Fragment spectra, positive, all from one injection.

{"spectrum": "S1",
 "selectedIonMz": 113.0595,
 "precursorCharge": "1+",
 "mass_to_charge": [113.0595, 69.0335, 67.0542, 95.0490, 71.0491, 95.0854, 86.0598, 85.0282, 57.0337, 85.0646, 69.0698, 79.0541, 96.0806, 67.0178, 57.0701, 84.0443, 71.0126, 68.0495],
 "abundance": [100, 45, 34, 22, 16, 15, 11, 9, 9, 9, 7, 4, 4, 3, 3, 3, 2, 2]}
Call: The ion is C6H9O2+. Confidence 1.00. It comes off at 0.0 min.
Annotated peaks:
  113.0595 C6H9O2+ precursor
  95.0490 C6H7O+ loss of H2O
  85.0646 C5H9O+ loss of CO
  85.0282 C4H5O2+ loss of C2H4
  71.0491 C4H7O+ loss of C2H2O
  71.0126 C3H3O2+ loss of C3H6
  69.0698 C5H9+ loss of CO2
  69.0335 C4H5O+ loss of C2H4O
  67.0542 C5H7+ loss of CH2O2
  67.0178 C4H3O+ loss of C2H6O
  57.0701 C4H9+ loss of C2O2
  57.0337 C3H5O+ loss of C3H4O

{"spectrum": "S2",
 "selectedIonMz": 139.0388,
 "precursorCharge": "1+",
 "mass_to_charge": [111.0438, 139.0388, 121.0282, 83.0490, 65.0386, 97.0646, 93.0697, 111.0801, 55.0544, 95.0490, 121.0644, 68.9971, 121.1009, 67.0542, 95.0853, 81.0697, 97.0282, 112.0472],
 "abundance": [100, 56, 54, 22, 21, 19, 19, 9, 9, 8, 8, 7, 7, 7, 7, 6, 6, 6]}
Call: The ion is C7H7O3+. Confidence 1.00. It comes off at 0.1 min.
Annotated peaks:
  139.0388 C7H7O3+ precursor
  121.0282 C7H5O2+ loss of H2O
  111.0438 C6H7O2+ loss of CO
  97.0282 C5H5O2+ loss of C2H2O
  95.0490 C6H7O+ loss of CO2
  83.0490 C5H7O+ loss of C2O2
  68.9971 C3HO2+ loss of C4H6O
  67.0542 C5H7+ loss of C2O3
  65.0386 C5H5+ loss of C2H2O3
  55.0544 C4H7+ loss of C3O3

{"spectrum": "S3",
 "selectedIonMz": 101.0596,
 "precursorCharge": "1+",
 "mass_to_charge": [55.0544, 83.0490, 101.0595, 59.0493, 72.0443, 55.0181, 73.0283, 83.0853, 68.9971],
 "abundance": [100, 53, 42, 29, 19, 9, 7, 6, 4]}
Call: Likely formula C5H8O2 ([M+H]+, ion C5H9O2+). Likely class: Lactones. Confidence 0.96. It comes off at 0.1 min.
Annotated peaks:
  101.0595 C5H9O2+ precursor
  83.0490 C5H7O+ loss of H2O
  73.0283 C3H5O2+ loss of C2H4
  59.0493 C3H7O+ loss of C2H2O
  55.0544 C4H7+ loss of CH2O2
  55.0181 C3H3O+ loss of C2H6O
Structure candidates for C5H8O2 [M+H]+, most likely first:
  0.24 5-valerolactone, O=C1CCCCO1
  0.09 pent-2-enoic acid, CCC=CC(=O)O
  0.05 4-ethyloxetan-2-one, CCC1CC(=O)O1
  0.62 none of these

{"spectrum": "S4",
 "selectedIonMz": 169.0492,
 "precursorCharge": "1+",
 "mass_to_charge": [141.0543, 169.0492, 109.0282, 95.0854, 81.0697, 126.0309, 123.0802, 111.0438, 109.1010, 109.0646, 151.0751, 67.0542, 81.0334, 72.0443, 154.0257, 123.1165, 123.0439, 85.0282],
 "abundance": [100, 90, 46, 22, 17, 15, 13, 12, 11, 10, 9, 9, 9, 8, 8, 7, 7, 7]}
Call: Likely formula C8H8O4 ([M+H]+, ion C8H9O4+). Confidence 0.94. It comes off at 0.1 min.
Annotated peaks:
  169.0492 C8H9O4+ precursor
  141.0543 C7H9O3+ loss of CO
  126.0309 C6H6O3+•
  123.0439 C7H7O2+ loss of CH2O2
  111.0438 C6H7O2+ loss of C2H2O2
  109.0282 C6H5O2+ loss of C2H4O2
  85.0282 C4H5O2+ loss of C4H4O2
  81.0697 C6H9+ loss of C2O4
  81.0334 C5H5O+ loss of C3H4O3
  67.0542 C5H7+ loss of C3H2O4
Structure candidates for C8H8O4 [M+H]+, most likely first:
  0.16 2,6-Dimethoxyquinone, COC1=CC(=O)C=C(OC)C1=O
  0.13 2,5-Dimethoxy-1,4-benzoquinone, COC1=CC(=O)C(OC)=CC1=O
  0.04 3,5-dimethoxycyclohexa-3,5-diene-1,2-dione, COC1=CC(=O)C(=O)C(OC)=C1
  0.03 4,5-dimethoxycyclohexa-3,5-diene-1,2-dione, COC1=CC(=O)C(=O)C=C1OC
  0.64 none of these

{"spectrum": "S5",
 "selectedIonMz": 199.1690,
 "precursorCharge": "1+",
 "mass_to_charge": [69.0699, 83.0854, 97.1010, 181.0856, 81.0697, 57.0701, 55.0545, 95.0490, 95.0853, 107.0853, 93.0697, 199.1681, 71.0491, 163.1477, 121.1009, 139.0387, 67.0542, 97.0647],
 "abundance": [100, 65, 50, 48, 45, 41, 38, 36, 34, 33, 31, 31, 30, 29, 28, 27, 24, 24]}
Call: The ion is C12H23O2+. Confidence 1.00. It comes off at 0.1 min.
Annotated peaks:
  199.1681 C12H23O2+ precursor
  163.1477 C12H19+ loss of 2 H2O
  121.1009 C9H13+ loss of C3H10O2
  107.0853 C8H11+ loss of C4H12O2
  97.1010 C7H13+ loss of C5H10O2
  97.0647 C6H9O+ loss of C6H14O
  95.0853 C7H11+ loss of C5H12O2
  95.0490 C6H7O+ loss of C6H16O
  93.0697 C7H9+ loss of C5H14O2
  83.0854 C6H11+ loss of C6H12O2
  81.0697 C6H9+ loss of C6H14O2
  71.0491 C4H7O+ loss of C8H16O
  69.0699 C5H9+ loss of C7H14O2
  67.0542 C5H7+ loss of C7H16O2
  57.0701 C4H9+ loss of C8H14O2
  55.0545 C4H7+ loss of C8H16O2

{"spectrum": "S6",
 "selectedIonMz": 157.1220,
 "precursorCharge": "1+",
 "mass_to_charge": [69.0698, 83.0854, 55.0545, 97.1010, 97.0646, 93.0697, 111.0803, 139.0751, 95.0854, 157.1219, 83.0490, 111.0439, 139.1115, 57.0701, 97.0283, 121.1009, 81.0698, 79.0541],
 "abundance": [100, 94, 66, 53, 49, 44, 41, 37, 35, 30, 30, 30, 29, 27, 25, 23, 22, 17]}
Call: Likely formula C9H16O2 ([M+H]+, ion C9H17O2+). Confidence 0.95. It comes off at 0.1 min.
Annotated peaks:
  157.1219 C9H17O2+ precursor
  139.1115 C9H15O+ loss of H2O
  121.1009 C9H13+ loss of 2 H2O
  111.0803 C7H11O+ loss of C2H6O
  97.1010 C7H13+ loss of C2H4O2
  97.0646 C6H9O+ loss of C3H8O
  95.0854 C7H11+ loss of C2H6O2
  93.0697 C7H9+ loss of C2H8O2
  83.0854 C6H11+ loss of C3H6O2
  83.0490 C5H7O+ loss of C4H10O
  81.0698 C6H9+ loss of C3H8O2
  79.0541 C6H7+ loss of C3H10O2
  69.0698 C5H9+ loss of C4H8O2
  57.0701 C4H9+ loss of C5H8O2
  55.0545 C4H7+ loss of C5H10O2
Structure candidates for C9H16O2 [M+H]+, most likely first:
  0.07 Hept-trans-2-en-1-yl acetate, CCCCC=CCOC(C)=O
  0.06 hex-2-en-1-yl propanoate, CCCC=CCOC(=O)CC
  0.04 Delta-nonalactone, CCCCC1CCCC(=O)O1
  0.03 Allyl hexanoate, C=CCOC(=O)CCCCC
  0.80 none of these

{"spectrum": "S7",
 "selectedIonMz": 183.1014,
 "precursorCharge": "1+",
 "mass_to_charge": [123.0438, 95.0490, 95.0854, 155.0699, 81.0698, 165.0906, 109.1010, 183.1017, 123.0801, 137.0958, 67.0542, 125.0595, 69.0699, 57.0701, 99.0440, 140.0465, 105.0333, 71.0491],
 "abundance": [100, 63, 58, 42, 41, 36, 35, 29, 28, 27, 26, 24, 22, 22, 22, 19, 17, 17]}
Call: The ion is C10H15O3+. Confidence 1.00. It comes off at 0.1 min.
Annotated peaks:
  183.1017 C10H15O3+ precursor
  165.0906 C10H13O2+ loss of H2O
  155.0699 C8H11O3+ loss of C2H4
  140.0465 C7H8O3+•
  137.0958 C9H13O+ loss of CH2O2
  125.0595 C7H9O2+ loss of C3H6O
  123.0801 C8H11O+ loss of C2H4O2
  123.0438 C7H7O2+ loss of C3H8O
  109.1010 C8H13+ loss of C2H2O3
  105.0333 C7H5O+ loss of C3H10O2
  99.0440 C5H7O2+ loss of C5H8O
  95.0854 C7H11+ loss of C3H4O3
  95.0490 C6H7O+ loss of C4H8O2
  81.0698 C6H9+ loss of C4H6O3
  71.0491 C4H7O+ loss of C6H8O2
  69.0699 C5H9+ loss of C5H6O3
  67.0542 C5H7+ loss of C5H8O3
  57.0701 C4H9+ loss of C6H6O3

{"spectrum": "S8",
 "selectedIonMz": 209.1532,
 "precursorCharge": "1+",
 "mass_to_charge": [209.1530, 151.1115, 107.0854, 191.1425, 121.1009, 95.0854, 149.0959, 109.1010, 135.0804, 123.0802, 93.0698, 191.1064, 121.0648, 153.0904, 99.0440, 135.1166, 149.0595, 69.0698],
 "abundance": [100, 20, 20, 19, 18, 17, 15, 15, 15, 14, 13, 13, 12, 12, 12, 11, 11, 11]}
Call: The ion is C13H21O2+. Confidence 1.00. It comes off at 0.1 min.
Annotated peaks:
  209.1530 C13H21O2+ precursor
  191.1425 C13H19O+ loss of H2O
  153.0904 C9H13O2+ loss of C4H8
  151.1115 C10H15O+ loss of C3H6O
  149.0959 C10H13O+ loss of C3H8O
  135.1166 C10H15+ loss of C3H6O2
  135.0804 C9H11O+ loss of C4H10O
  123.0802 C8H11O+ loss of C5H10O
  121.1009 C9H13+ loss of C4H8O2
  121.0648 C8H9O+ loss of C5H12O
  109.1010 C8H13+ loss of C5H8O2
  107.0854 C8H11+ loss of C5H10O2
  99.0440 C5H7O2+ loss of C8H14
  95.0854 C7H11+ loss of C6H10O2
  93.0698 C7H9+ loss of C6H12O2
  69.0698 C5H9+ loss of C8H12O2

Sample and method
Mass spectrometer: Q Exactive
Study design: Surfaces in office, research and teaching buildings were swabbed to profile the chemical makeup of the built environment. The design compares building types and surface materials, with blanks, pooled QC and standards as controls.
Run type: blank
Method: C18 positive ESI Q Exactive Plus
Title: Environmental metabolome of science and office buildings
